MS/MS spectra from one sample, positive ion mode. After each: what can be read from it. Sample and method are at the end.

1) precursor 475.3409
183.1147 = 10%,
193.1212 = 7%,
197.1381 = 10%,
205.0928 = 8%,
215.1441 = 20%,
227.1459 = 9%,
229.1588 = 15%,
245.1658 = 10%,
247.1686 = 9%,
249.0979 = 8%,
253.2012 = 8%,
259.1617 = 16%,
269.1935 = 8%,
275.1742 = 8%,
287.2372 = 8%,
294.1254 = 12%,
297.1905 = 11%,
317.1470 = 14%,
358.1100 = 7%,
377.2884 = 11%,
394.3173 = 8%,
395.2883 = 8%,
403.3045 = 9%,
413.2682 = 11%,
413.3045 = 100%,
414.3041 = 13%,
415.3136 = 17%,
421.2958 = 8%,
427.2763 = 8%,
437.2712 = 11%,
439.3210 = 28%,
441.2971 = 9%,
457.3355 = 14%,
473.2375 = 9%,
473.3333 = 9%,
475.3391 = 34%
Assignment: Composition C29H47O5+; not identified further. RT 302 s.
Peaks: 193.1212 C12H17O2+; 229.1588 C16H21O+; 247.1686 C16H23O2+; 287.2372 C20H31O+; 413.2682 C26H37O4+ loss of C3H10O; 413.3045 C27H41O3+ loss of C2H6O2; 421.2958 C25H41O5+ loss of C4H6; 439.3210 C29H43O3+ loss of 2 H2O

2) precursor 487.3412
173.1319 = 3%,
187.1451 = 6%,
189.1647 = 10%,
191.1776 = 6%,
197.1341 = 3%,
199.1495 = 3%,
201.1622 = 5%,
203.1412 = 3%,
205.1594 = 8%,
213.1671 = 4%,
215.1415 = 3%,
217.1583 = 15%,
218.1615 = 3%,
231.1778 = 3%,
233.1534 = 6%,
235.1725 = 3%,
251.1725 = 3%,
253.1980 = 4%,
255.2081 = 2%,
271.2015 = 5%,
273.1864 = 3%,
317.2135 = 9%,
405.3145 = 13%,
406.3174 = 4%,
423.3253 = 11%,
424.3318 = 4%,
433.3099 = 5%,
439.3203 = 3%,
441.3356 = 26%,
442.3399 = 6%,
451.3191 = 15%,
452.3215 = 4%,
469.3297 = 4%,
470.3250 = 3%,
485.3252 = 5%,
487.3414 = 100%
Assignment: Ion C30H47O5+, likely [M+H]+ of C30H46O5; structure open. Likely class: Prenol lipids. RT 350 s.
Peaks: 173.1319 C13H17+; 205.1594 C14H21O+; 217.1583 C15H21O+; 233.1534 C15H21O2+; 405.3145 C29H41O+ loss of CH6O4; 423.3253 C29H43O2+ loss of CH2O2 + H2O; 424.3318 C29H44O2+•; 433.3099 C30H41O2+ loss of 3 H2O; 439.3203 C29H43O3+ loss of CH4O2; 441.3356 C29H45O3+ loss of CH2O2; 451.3191 C30H43O3+ loss of 2 H2O; 469.3297 C30H45O4+ loss of H2O; 487.3414 C30H47O5+ (precursor)

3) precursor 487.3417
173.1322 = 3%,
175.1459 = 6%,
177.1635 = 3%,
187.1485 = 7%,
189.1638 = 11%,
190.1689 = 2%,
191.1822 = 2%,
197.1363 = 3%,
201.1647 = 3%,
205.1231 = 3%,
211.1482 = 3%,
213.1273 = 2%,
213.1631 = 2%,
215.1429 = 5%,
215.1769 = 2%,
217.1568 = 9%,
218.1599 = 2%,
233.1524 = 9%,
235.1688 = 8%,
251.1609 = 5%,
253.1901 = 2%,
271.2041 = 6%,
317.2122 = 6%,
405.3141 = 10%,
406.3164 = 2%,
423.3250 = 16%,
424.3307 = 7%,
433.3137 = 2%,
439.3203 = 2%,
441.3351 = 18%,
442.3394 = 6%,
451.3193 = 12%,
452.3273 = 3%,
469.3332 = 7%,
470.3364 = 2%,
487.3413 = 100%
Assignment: Ion C30H47O5+, likely [M+H]+ of C30H46O5; structure open. Likely class: Prenol lipids. RT 351 s.
Peaks: 173.1322 C13H17+; 177.1635 C13H21+; 187.1485 C14H19+; 189.1638 C14H21+; 205.1231 C13H17O2+; 211.1482 C16H19+; 213.1273 C15H17O+; 213.1631 C16H21+; 215.1429 C15H19O+; 233.1524 C15H21O2+; 235.1688 C15H23O2+; 271.2041 C19H27O+; 317.2122 C20H29O3+; 405.3141 C29H41O+ loss of CH6O4; 423.3250 C29H43O2+ loss of CH2O2 + H2O; 439.3203 C29H43O3+ loss of CH4O2; 441.3351 C29H45O3+ loss of CH2O2; 451.3193 C30H43O3+ loss of 2 H2O; 452.3273 C30H44O3+•; 487.3413 C30H47O5+ (precursor)

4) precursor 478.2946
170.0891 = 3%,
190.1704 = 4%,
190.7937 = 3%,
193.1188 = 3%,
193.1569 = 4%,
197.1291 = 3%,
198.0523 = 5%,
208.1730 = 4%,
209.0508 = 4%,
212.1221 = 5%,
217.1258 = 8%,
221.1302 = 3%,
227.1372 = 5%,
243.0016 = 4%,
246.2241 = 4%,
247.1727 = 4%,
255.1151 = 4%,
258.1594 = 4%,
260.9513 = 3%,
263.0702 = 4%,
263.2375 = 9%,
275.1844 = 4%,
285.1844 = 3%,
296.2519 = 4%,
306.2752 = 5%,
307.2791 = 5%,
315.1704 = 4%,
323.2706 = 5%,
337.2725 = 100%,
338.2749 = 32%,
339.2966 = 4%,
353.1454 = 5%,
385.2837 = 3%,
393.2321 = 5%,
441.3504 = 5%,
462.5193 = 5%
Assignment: lysophosphatidylethanolamine; LPE 18:2; C23H44NO7P; [M+H]+. Double-bond position and branching are not determined. RT 370 s.
Peaks: 198.0523 C5H13NO5P+; 255.1151 C13H20O3P+; 263.2375 C18H31O+; 323.2706 C17H40O3P+; 337.2725 C21H37O3+

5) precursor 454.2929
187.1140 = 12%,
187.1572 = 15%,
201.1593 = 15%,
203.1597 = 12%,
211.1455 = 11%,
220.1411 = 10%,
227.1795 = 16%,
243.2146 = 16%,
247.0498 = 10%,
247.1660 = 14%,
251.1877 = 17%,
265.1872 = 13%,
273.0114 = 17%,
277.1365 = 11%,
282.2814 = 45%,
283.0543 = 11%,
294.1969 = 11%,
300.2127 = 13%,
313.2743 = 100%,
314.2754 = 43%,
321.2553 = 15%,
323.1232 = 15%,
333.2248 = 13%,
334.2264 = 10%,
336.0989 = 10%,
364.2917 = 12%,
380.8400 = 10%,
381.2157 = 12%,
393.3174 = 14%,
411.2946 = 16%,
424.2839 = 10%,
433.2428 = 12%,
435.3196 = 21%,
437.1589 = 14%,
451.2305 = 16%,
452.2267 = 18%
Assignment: [M+H]+ of LPE 16:0, C21H44NO7P (rule-based lipid annotation). RT 390 s.
Peaks: 211.1455 C9H24O3P+; 227.1795 C17H23+; 313.2743 C19H37O3+; 321.2553 C17H38O3P+; 424.2839 C20H43NO6P+ loss of CH2O

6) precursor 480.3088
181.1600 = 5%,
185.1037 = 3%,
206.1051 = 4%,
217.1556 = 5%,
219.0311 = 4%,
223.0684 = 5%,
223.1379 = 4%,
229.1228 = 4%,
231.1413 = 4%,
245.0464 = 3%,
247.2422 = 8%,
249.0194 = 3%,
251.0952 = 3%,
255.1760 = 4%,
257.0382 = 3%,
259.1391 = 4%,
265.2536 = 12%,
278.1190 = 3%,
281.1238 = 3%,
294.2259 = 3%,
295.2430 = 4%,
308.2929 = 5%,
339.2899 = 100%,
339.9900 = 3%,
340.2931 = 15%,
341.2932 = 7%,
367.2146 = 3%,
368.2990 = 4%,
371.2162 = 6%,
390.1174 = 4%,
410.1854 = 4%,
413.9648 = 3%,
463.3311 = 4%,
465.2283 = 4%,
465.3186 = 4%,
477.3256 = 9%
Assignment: Lipid: LPE 18:1 (C23H46NO7P, [M+H]+). RT 394 s.
Peaks: 229.1228 C15H17O2+; 247.2422 C18H31+; 265.2536 C18H33O+; 339.2899 C21H39O3+

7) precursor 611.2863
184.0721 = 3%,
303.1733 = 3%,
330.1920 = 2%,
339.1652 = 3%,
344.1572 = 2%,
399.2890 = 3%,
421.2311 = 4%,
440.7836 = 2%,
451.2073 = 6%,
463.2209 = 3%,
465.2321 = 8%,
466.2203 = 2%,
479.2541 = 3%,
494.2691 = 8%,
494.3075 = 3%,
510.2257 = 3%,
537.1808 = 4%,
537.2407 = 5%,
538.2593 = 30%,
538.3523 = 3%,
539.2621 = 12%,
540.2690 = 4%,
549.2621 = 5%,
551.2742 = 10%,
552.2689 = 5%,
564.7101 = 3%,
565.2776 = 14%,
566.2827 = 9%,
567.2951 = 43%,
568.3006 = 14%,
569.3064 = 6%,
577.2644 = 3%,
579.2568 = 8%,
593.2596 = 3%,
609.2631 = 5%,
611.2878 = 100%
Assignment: Ion C35H39N4O6+, likely [M+H]+ of C35H38N4O6; structure open. Likely class: Tetrapyrroles and derivatives. RT 409 s.
Peaks: 184.0721 C7H10N3O3+; 303.1733 C22H23O+; 330.1920 C16H28NO6+; 339.1652 C15H23N4O5+; 463.2209 C27H31N2O5+; 465.2321 C34H29N2+; 479.2541 C28H35N2O5+; 494.2691 C33H36NO3+; 510.2257 C32H32NO5+; 538.2593 C34H36NO5+ loss of CH3N3O; 549.2621 C34H35N3O4+•; 565.2776 C34H37N4O4+ loss of CH2O2; 567.2951 C34H39N4O4+ loss of CO2; 611.2878 C35H39N4O6+ (precursor)

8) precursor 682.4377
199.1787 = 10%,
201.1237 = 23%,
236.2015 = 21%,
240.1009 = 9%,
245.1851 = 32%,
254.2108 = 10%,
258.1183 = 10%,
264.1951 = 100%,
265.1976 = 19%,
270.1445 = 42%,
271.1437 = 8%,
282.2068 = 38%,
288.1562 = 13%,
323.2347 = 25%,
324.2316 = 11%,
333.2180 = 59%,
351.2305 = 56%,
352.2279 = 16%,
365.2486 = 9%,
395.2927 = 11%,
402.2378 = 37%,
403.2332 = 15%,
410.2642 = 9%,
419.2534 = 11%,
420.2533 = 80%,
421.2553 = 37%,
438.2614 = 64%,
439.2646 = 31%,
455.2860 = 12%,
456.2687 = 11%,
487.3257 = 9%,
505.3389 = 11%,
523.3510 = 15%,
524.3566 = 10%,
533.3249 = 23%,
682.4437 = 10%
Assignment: Ion C34H60N5O9+, likely [M+H]+ of C34H59N5O9; structure open. Likely class: Peptidomimetics. RT 416 s.
Peaks: 201.1237 C9H17N2O3+; 236.2015 C15H26NO+; 240.1009 C15H14NO2+; 245.1851 C12H25N2O3+; 254.2108 C15H28NO2+; 264.1951 C16H26NO2+; 270.1445 C12H20N3O4+; 271.1437 C16H19N2O2+; 282.2068 C16H28NO3+; 323.2347 C21H29N3+•; 324.2316 C22H30NO+; 333.2180 C19H29N2O3+; 351.2305 C24H31O2+; 352.2279 C23H30NO2+; 365.2486 C25H33O2+; 402.2378 C22H32N3O4+; 410.2642 C21H36N3O5+; 419.2534 C23H35N2O5+; 455.2860 C22H39N4O6+; 456.2687 C22H38N3O7+; 524.3566 C29H50NO7+; 533.3249 C32H43N3O4+•; 682.4437 C34H60N5O9+ (precursor)
Chance of each structure for C34H59N5O9 [M+H]+: 0.10 CCCCCCC=CCCCC(=O)NC1C(=O)NC(CO)C(=O)NC(CO)C(=O)NC(C(C)CC)C(=O)NC(C(C)CC)C(=O)OC1C (in silico); 0.90 none of these

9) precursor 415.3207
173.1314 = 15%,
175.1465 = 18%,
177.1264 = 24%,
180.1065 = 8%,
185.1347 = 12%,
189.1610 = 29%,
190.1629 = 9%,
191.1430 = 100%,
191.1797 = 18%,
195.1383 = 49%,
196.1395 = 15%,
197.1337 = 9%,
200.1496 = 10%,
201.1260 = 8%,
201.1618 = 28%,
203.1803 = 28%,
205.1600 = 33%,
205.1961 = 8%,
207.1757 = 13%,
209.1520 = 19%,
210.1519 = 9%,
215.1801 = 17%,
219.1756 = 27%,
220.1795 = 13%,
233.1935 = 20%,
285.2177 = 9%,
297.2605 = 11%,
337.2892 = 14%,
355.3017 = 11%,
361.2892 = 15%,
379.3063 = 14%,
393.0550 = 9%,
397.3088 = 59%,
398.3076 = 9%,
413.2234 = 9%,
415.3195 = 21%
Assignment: Composition C27H43O3+; not identified further. RT 451 s.
Peaks: 173.1314 C13H17+; 177.1264 C12H17O+; 191.1430 C13H19O+; 191.1797 C14H23+; 195.1383 C12H19O2+; 215.1801 C16H23+; 337.2892 C25H37+ loss of C2H6O3; 361.2892 C27H37+ loss of 3 H2O; 397.3088 C27H41O2+ loss of H2O; 415.3195 C27H43O3+ (precursor)

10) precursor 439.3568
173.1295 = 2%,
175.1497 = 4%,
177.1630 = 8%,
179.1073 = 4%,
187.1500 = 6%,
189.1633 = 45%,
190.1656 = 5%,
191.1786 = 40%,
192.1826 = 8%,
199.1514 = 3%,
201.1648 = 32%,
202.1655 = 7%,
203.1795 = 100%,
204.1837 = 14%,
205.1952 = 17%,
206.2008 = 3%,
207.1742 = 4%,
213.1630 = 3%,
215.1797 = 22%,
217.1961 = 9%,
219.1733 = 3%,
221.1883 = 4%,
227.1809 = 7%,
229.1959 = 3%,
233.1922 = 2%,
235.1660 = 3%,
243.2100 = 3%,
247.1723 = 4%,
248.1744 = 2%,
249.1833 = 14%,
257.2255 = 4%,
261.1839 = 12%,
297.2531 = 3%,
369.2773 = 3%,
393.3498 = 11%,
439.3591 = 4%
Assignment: Composition C30H47O2+; not identified further. Likely class: Prenol lipids. RT 472 s.
Peaks: 177.1630 C13H21+; 179.1073 C11H15O2+; 189.1633 C14H21+; 191.1786 C14H23+; 203.1795 C15H23+; 205.1952 C15H25+; 207.1742 C14H23O+; 215.1797 C16H23+; 261.1839 C17H25O2+; 393.3498 C29H45+ loss of CH2O2; 439.3591 C30H47O2+ (precursor)

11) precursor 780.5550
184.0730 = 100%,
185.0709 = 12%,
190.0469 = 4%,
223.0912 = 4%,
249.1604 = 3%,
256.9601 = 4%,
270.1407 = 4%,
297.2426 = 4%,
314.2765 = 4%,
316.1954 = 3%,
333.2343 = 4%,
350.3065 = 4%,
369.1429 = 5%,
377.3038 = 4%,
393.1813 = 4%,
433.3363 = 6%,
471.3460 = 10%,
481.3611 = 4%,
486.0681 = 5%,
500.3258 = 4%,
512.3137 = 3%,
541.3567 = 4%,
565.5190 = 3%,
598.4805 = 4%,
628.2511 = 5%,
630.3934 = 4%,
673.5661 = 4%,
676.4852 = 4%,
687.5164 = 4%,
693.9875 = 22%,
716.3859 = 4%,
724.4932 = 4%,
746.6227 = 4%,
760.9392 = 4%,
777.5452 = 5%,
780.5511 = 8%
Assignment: Level 3: PC 36:5 | C44H78NO8P | [M+H]+. RT 485 s.
Peaks: 184.0730 C5H15NO4P+; 673.5661 C43H78O3P+; 780.5511 C44H79NO8P+ (precursor)

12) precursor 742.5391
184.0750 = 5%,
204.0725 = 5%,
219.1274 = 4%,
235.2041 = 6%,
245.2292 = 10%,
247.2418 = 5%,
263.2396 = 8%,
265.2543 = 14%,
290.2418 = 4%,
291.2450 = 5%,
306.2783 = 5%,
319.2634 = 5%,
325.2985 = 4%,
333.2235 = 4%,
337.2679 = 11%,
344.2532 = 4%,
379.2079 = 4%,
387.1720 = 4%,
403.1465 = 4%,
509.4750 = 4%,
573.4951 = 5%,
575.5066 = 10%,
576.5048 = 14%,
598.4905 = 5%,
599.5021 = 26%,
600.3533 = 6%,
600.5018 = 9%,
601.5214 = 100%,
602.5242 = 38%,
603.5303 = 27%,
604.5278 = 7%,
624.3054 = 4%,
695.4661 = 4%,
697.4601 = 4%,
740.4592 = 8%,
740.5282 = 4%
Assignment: Level 3: PE 36:3 | C41H76NO8P | [M+H]+. RT 528 s.
Peaks: 247.2418 C18H31+; 306.2783 C20H36NO+; 319.2634 C21H35O2+; 387.1720 C22H28O4P+; 599.5021 C39H67O4+; 601.5214 C39H69O4+

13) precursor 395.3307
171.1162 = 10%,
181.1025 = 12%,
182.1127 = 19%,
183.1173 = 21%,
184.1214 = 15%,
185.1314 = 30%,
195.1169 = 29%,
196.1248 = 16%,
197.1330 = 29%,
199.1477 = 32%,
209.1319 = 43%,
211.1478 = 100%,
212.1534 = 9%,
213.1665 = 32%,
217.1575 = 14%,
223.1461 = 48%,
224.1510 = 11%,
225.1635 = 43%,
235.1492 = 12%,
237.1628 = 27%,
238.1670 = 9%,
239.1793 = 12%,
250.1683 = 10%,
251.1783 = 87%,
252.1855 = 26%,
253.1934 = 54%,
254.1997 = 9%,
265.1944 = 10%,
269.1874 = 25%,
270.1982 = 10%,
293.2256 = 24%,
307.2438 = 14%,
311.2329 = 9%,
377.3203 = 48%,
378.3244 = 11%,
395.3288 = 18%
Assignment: Composition C28H43O+; not identified further. RT 536 s.
Peaks: 171.1162 C13H15+; 183.1173 C14H15+; 185.1314 C14H17+; 195.1169 C15H15+; 196.1248 C15H16+•; 197.1330 C15H17+; 199.1477 C15H19+; 209.1319 C16H17+; 211.1478 C16H19+; 217.1575 C15H21O+; 225.1635 C17H21+; 237.1628 C18H21+; 239.1793 C18H23+; 251.1783 C19H23+; 265.1944 C20H25+; 270.1982 C19H26O+•; 293.2256 C22H29+; 377.3203 C28H41+ loss of H2O; 395.3288 C28H43O+ (precursor)
Chance of each structure for C28H42O [M+H]+: 0.11 CC(C)C(C)C=CC(C)C1CC=C2C3=C(CCC21C)C1(C)CCC(O)CC1=CC3; 0.89 none of these

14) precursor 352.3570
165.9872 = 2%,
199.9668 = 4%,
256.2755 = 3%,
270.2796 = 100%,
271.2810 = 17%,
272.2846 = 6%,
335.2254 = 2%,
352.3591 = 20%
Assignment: Ion C23H46NO+, likely [M+H]+ of C23H45NO; structure open. RT 560 s.
Peaks: 270.2796 C17H36NO+ loss of C6H10; 352.3591 C23H46NO+ (precursor)
Chance of each structure for C23H45NO [M+H]+: 0.25 N-cyclohexylheptadecanamide, CCCCCCCCCCCCCCCCC(=O)NC1CCCCC1; 0.04 CCCCCCCCCCCCCCCC(=O)N(C)C1CCCCC1 (in silico); 0.71 none of these

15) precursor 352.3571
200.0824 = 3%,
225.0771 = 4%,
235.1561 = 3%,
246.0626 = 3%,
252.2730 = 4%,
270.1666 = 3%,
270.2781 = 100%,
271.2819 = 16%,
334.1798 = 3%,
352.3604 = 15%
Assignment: Ion C23H46NO+, likely [M+H]+ of C23H45NO; structure open. RT 561 s.
Peaks: 270.2781 C17H36NO+ loss of C6H10; 352.3604 C23H46NO+ (precursor)
Chance of each structure for C23H45NO [M+H]+: 0.25 N-cyclohexylheptadecanamide, CCCCCCCCCCCCCCCCC(=O)NC1CCCCC1; 0.04 CCCCCCCCCCCCCCCC(=O)N(C)C1CCCCC1 (in silico); 0.71 none of these

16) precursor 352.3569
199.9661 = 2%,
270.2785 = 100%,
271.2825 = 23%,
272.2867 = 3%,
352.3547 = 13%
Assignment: Ion C23H46NO+, likely [M+H]+ of C23H45NO; structure open. RT 565 s.
Peaks: 270.2785 C17H36NO+ loss of C6H10; 352.3547 C23H46NO+ (precursor)
Chance of each structure for C23H45NO [M+H]+: 0.25 N-cyclohexylheptadecanamide, CCCCCCCCCCCCCCCCC(=O)NC1CCCCC1; 0.04 CCCCCCCCCCCCCCCC(=O)N(C)C1CCCCC1 (in silico); 0.71 none of these

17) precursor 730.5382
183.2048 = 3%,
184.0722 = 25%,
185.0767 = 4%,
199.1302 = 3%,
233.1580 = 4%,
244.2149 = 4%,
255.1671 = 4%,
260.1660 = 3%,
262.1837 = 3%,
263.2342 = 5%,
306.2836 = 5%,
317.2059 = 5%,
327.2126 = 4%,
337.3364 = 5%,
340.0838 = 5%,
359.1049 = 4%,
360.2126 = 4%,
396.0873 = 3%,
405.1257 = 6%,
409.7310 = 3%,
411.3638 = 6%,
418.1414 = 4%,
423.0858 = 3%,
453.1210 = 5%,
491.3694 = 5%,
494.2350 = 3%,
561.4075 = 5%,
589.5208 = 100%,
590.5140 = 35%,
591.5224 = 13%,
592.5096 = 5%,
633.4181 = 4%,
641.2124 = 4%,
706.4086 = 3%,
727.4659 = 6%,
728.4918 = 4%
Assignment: Composition C40H77NO8P+; not identified further. Likely class: Glycerophospholipids. RT 574 s.
Peaks: 184.0722 C5H15NO4P+; 589.5208 C38H69O4+; 590.5140 C37H68NO4+

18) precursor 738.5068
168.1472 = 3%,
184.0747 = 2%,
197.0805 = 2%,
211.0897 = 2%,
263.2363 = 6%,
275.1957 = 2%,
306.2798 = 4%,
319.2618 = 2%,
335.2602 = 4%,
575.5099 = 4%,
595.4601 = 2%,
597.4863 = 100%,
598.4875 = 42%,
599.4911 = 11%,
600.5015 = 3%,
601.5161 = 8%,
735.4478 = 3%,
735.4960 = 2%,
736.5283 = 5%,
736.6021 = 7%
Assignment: Level 3: PE 36:5 | C41H72NO8P | [M+H]+. RT 575 s.
Peaks: 263.2363 C18H31O+; 597.4863 C39H65O4+; 601.5161 C39H69O4+

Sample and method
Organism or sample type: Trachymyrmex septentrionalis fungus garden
Acquired on: maXis
Material: fungus garden
Extract: dichloromethane/methanol
Method: C18 reversed phase, ESI, maXis Q-TOF
Project: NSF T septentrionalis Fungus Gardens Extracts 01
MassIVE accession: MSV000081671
